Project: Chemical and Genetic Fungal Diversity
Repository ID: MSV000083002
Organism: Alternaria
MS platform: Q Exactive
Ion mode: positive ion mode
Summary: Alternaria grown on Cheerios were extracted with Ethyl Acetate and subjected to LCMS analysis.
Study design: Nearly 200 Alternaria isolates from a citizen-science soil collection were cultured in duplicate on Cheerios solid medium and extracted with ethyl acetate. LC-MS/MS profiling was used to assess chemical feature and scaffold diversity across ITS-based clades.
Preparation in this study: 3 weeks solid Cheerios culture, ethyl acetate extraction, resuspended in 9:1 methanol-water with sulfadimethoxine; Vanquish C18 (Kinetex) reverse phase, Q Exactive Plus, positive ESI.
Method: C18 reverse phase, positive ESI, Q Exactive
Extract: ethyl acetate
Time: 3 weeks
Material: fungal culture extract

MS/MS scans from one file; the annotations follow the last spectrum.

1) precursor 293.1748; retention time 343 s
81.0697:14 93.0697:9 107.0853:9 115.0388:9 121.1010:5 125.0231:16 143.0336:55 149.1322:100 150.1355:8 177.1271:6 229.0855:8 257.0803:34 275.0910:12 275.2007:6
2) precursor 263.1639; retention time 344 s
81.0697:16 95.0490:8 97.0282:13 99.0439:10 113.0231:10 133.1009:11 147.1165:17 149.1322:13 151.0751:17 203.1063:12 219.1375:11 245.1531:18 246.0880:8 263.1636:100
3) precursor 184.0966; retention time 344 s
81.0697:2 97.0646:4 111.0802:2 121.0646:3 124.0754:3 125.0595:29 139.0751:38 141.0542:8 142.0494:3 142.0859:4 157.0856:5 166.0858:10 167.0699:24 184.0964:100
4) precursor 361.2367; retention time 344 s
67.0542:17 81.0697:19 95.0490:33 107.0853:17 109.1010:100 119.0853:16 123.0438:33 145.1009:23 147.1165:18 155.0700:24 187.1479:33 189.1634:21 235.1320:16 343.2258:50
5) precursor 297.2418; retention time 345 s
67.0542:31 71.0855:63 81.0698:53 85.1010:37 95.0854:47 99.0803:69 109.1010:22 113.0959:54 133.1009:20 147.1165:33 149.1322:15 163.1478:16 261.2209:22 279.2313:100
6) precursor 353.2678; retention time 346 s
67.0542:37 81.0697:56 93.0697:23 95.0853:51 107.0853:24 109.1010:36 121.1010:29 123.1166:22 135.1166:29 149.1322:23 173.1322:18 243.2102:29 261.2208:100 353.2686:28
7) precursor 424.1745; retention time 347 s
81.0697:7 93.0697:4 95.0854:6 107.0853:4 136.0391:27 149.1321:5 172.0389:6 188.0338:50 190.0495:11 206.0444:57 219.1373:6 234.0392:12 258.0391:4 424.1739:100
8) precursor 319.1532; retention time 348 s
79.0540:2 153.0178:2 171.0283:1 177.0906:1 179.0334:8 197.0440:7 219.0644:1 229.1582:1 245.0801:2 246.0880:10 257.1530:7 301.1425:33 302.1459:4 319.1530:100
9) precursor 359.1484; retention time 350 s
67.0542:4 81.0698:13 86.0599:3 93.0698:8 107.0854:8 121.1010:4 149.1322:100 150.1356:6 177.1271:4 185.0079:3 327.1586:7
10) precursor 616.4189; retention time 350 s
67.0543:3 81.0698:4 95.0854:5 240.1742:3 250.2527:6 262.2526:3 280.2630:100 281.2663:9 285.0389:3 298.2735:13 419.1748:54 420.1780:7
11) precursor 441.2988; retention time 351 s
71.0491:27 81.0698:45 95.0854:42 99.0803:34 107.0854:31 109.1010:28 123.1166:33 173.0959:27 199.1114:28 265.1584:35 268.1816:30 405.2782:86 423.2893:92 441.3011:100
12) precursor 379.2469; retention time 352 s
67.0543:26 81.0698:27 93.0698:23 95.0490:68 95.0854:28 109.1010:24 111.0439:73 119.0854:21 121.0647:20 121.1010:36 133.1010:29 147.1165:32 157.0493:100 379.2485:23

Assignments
1 (293.1748): Ion formula C17H25O4+; adduct and structure open.
Peak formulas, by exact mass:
81.0697: C6H9+
93.0697: C7H9+
107.0853: C8H11+
115.0388: C5H7O3+
125.0231: C6H5O3+
143.0336: C6H7O4+
149.1322: C11H17+
177.1271: C12H17O+
2 (263.1639): Ion formula C16H23O3+; adduct and structure open.
Peak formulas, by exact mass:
81.0697: C6H9+
95.0490: C6H7O+
97.0282: C5H5O2+
99.0439: C5H7O2+
113.0231: C5H5O3+
149.1322: C11H17+
151.0751: C9H11O2+
203.1063: C13H15O2+ (C3H8O lost)
219.1375: C14H19O2+ (C2H4O lost)
245.1531: C16H21O2+ (H2O lost)
263.1636: C16H23O3+ precursor
Structure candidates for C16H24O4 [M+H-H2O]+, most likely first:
CC1CCCC=CC2CC(O)CC2C(O)C=CC(=O)O1, p=0.28
other, p=0.72
3 (184.0966): Ion C9H14NO3+, likely [M+H]+ of C9H13NO3; structure open.
Peak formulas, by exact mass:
81.0697: C6H9+
97.0646: C6H9O+ (C3H5NO2 lost)
111.0802: C7H11O+ (C2H3NO2 lost)
121.0646: C8H9O+ (CH5NO2 lost)
124.0754: C7H10NO+ (C2H4O2 lost)
125.0595: C7H9O2+ (C2H5NO lost)
139.0751: C8H11O2+ (CH3NO lost)
141.0542: C7H9O3+ (C2H5N lost)
142.0494: C6H8NO3+ (C3H6 lost)
142.0859: C7H12NO2+ (C2H2O lost)
157.0856: C8H13O3+ (HCN lost)
166.0858: C9H12NO2+ (H2O lost)
167.0699: C9H11O3+ (NH3 lost)
184.0964: C9H14NO3+ precursor
Structure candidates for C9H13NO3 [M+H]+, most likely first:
3-Aipta, CC(=O)C1=C(O)C(C(C)C)NC1=O, p=0.15
other, p=0.85
4 (361.2367): Ion formula C22H33O4+; adduct and structure open. Likely class: Prenol lipids.
Peak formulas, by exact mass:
67.0542: C5H7+
81.0697: C6H9+
95.0490: C6H7O+
107.0853: C8H11+
109.1010: C8H13+
119.0853: C9H11+
123.0438: C7H7O2+
145.1009: C11H13+
155.0700: C8H11O3+
187.1479: C14H19+
189.1634: C14H21+
235.1320: C14H19O3+
343.2258: C22H31O3+ (H2O lost)
5 (297.2418): Ion formula C18H33O3+; adduct and structure open.
Peak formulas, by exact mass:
67.0542: C5H7+
71.0855: C5H11+
81.0698: C6H9+
85.1010: C6H13+
95.0854: C7H11+
99.0803: C6H11O+
109.1010: C8H13+
113.0959: C7H13O+
149.1322: C11H17+
163.1478: C12H19+
261.2209: C18H29O+ (2 H2O lost)
279.2313: C18H31O2+ (H2O lost)
6 (353.2678): Ion formula C21H37O4+; adduct and structure open. Likely class: Fatty Acyls.
Peak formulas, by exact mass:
67.0542: C5H7+
81.0697: C6H9+
93.0697: C7H9+
95.0853: C7H11+
107.0853: C8H11+
109.1010: C8H13+
123.1166: C9H15+
135.1166: C10H15+
149.1322: C11H17+
173.1322: C13H17+
243.2102: C18H27+
261.2208: C18H29O+ (C3H8O3 lost)
353.2686: C21H37O4+ precursor
7 (424.1745): Best ion formula, uncertain: C24H26NO6+.
Peak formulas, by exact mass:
81.0697: C6H9+
93.0697: C7H9+
95.0854: C7H11+
107.0853: C8H11+
136.0391: C7H6NO2+
149.1321: C11H17+
172.0389: C10H6NO2+
188.0338: C10H6NO3+
190.0495: C10H8NO3+
206.0444: C10H8NO4+
219.1373: C14H19O2+
234.0392: C11H8NO5+
258.0391: C13H8NO5+
424.1739: C24H26NO6+ precursor
8 (319.1532): Ion formula C18H23O5+; adduct and structure open.
Peak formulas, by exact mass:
79.0540: C6H7+
153.0178: C7H5O4+
171.0283: C7H7O5+
179.0334: C9H7O4+
197.0440: C9H9O5+
229.1582: C16H21O+ (C2H2O4 lost)
245.0801: C14H13O4+ (C4H10O lost)
246.0880: C14H14O4+•
257.1530: C17H21O2+ (CH2O3 lost)
301.1425: C18H21O4+ (H2O lost)
319.1530: C18H23O5+ precursor
9 (359.1484): Ion formula C20H23O6+; adduct and structure open.
Peak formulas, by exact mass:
81.0698: C6H9+
93.0698: C7H9+
107.0854: C8H11+
149.1322: C11H17+
10 (616.4189): No annotation.
11 (441.2988): Ion formula C28H41O4+; adduct and structure open.
Peak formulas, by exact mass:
71.0491: C4H7O+
81.0698: C6H9+
95.0854: C7H11+
99.0803: C6H11O+
107.0854: C8H11+
109.1010: C8H13+
123.1166: C9H15+
173.0959: C12H13O+
199.1114: C14H15O+
265.1584: C19H21O+
268.1816: C19H24O+•
405.2782: C28H37O2+ (2 H2O lost)
423.2893: C28H39O3+ (H2O lost)
441.3011: C28H41O4+ precursor
12 (379.2469): Ion formula C22H35O5+; adduct and structure open.
Peak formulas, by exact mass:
67.0543: C5H7+
81.0698: C6H9+
93.0698: C7H9+
95.0490: C6H7O+
95.0854: C7H11+
109.1010: C8H13+
111.0439: C6H7O2+
119.0854: C9H11+
121.0647: C8H9O+
157.0493: C7H9O4+
379.2485: C22H35O5+ precursor
